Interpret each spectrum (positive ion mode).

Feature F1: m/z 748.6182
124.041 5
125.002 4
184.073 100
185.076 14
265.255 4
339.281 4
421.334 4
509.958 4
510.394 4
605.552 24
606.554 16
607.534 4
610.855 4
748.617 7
Peaks explained: 606.554 C35H77NO4P+, 605.552 C39H73O4+. Lipid: PC O-34:0 (C42H86NO7P, [M+H]+). Eluted at 10.2 min.

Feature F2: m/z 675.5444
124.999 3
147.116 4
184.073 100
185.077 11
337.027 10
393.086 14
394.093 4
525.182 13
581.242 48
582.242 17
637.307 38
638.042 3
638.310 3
Lipid: SM 32:1;O2 (C37H75N2O6P, [M+H]+). Eluted at 10.4 min.

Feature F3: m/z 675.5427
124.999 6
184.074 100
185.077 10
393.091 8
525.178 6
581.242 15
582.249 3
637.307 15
[M+H]+ of SM 32:1;O2, C37H75N2O6P (rule-based lipid annotation). Eluted at 10.4 min.

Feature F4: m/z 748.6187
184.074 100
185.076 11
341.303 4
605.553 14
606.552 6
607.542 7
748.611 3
Lipid: PC O-34:0 (C42H86NO7P, [M+H]+). Eluted at 10.7 min.

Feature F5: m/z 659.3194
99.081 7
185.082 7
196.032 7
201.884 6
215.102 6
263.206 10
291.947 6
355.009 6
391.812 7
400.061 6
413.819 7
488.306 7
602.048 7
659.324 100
Not annotated. Eluted at 11.0 min.

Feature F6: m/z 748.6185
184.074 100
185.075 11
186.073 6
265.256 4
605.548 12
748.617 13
Lipid: PC O-34:0 (C42H86NO7P, [M+H]+). Sum composition; the individual chains are not resolved. Eluted at 11.3 min.

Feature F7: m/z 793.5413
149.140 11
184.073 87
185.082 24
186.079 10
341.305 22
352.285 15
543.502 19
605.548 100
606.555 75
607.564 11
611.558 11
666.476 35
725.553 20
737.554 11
Not annotated. Eluted at 11.4 min.

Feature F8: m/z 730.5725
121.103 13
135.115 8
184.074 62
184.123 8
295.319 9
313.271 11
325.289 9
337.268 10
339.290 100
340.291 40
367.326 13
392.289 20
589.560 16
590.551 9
Composition C41H81NO7P+; not identified further. Eluted at 12.0 min.

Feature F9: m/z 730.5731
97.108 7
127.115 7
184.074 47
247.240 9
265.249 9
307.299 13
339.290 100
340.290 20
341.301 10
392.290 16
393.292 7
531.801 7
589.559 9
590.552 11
Composition C41H81NO7P+; not identified further. Eluted at 12.0 min.

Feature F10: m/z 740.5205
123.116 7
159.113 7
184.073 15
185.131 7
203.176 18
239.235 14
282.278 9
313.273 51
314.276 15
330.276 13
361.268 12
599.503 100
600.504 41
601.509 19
Composition C41H75NO8P+; not identified further. Likely class: Glycerophospholipids. Eluted at 12.3 min.

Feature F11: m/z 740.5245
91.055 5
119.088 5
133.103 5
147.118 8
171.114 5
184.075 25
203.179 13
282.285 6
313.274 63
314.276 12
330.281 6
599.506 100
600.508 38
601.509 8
Composition C41H75NO8P+; not identified further. Eluted at 12.3 min.

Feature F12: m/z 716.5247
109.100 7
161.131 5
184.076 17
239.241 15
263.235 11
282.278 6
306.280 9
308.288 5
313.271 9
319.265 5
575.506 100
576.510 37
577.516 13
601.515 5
Assigned ions: 575.506 C37H67O4+, 313.271 C19H37O3+, 306.280 C20H36NO+, 263.235 C18H31O+. Composition C39H75NO8P+; not identified further. Likely class: Glycerophospholipids. Eluted at 12.3 min.

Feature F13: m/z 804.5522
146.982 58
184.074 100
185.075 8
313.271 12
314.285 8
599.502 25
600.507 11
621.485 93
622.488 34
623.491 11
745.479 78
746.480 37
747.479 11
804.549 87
Fragment formulas: 745.479 C41H71NaO8P+, 313.271 C19H37O3+, 146.982 C2H5NaO4P+. Composition C44H80NNaO8P+; not identified further. Eluted at 12.4 min.

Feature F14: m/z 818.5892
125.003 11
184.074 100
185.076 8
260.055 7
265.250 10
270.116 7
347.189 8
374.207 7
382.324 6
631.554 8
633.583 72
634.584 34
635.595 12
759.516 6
Main product ions: 635.595 C41H79O4+, 633.583 C41H77O4+, 374.207 C18H33NO5P+, 265.250 C18H33O+. [M+H]+ of PS 38:1, C44H84NO10P (rule-based lipid annotation). Eluted at 12.4 min.

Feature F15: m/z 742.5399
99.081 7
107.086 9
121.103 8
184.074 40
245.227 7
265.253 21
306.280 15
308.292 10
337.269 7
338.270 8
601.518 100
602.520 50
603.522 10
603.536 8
Composition C41H77NO8P+; not identified further. Eluted at 12.5 min.

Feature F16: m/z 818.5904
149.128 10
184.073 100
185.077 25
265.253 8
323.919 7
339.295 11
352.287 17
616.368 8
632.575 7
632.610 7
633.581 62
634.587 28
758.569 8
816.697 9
Main product ions: 634.587 C37H81NO4P+, 633.581 C41H77O4+, 265.253 C18H33O+. Ion C44H85NO10P+, likely [M+H]+ of C44H84NO10P; structure open. Eluted at 12.5 min.

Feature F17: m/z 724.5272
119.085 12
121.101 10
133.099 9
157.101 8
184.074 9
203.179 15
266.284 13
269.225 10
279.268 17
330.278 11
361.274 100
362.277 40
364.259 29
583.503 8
Peaks explained: 361.274 C23H37O3+, 330.278 C22H36NO+, 279.268 C19H35O+, 266.284 C18H36N+, 203.179 C15H23+, 119.085 C9H11+. Composition C41H75NO7P+; not identified further. Likely class: Glycerophospholipids. Eluted at 12.6 min.

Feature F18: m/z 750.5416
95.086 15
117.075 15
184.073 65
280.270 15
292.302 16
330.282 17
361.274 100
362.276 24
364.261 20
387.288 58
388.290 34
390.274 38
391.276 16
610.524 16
Assigned ions: 390.274 C20H41NO4P+, 387.288 C25H39O3+, 361.274 C23H37O3+, 95.086 C7H11+. Composition C43H77NO7P+; not identified further. Eluted at 12.6 min.

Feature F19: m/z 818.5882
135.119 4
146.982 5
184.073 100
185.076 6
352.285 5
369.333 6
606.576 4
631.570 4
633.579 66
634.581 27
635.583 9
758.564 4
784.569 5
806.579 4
Ion C44H85NO10P+, likely [M+H]+ of C44H84NO10P; structure open. Eluted at 12.7 min.

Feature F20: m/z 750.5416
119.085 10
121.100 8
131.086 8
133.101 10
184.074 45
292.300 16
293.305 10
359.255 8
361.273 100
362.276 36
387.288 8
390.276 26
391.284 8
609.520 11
Fragment formulas: 361.273 C23H37O3+, 292.300 C20H38N+. Composition C43H77NO7P+; not identified further. Eluted at 12.7 min.

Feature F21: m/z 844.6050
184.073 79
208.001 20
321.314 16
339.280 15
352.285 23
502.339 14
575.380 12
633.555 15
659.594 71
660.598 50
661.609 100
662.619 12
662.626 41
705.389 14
PS 40:2, C46H86NO10P, [M+H]+; phosphatidylserine by its class-specific fragments. Eluted at 12.8 min.

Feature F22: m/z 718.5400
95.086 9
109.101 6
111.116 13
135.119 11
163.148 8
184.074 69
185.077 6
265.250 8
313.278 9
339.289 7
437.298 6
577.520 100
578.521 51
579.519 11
Composition C39H77NO8P+; not identified further. Likely class: Glycerophospholipids. Eluted at 12.8 min.

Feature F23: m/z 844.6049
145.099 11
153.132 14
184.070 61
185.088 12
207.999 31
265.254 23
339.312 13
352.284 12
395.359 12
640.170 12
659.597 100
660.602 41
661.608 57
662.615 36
Fragments are those of a phosphatidylserine. Mass fits PS 40:2, C46H86NO10P, as [M+H]+. Sum composition; the individual chains are not resolved. Eluted at 12.9 min.

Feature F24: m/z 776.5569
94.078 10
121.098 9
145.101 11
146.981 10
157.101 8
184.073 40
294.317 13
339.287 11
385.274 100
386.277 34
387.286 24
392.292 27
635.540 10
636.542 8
Composition C45H79NO7P+; not identified further. Eluted at 12.9 min.

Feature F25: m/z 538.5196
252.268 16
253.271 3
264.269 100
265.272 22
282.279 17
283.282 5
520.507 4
Fragments: 282.279 C18H36NO+, 264.269 C18H34N+. Lipid: Cer 18:1;O2/16:0 (C34H67NO3, [M+H]+). Eluted at 13.0 min.

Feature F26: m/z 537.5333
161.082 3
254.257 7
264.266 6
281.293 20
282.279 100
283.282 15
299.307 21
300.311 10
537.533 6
Ion C34H69N2O2+, likely [M+H]+ of C34H68N2O2; structure open. Eluted at 13.4 min.
Candidates for C34H68N2O2 [M+H]+, with the chance of each: N-[2-(hexadecanoylamino)ethyl]hexadecanamide, CCCCCCCCCCCCCCCC(=O)NCCNC(=O)CCCCCCCCCCCCCCC (0.38); none of these (0.62)

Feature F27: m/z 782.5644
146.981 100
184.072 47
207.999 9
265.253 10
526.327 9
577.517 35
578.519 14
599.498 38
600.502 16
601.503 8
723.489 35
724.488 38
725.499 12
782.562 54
Ion C42H82NNaO8P+, likely [M+Na]+ of C42H82NO8P; structure open. Eluted at 16.4 min.

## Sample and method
Sample origin: Homo sapiens
Instrument: maXis
Method: organic extract, maXis
Material: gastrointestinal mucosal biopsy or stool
Study: Human dataset
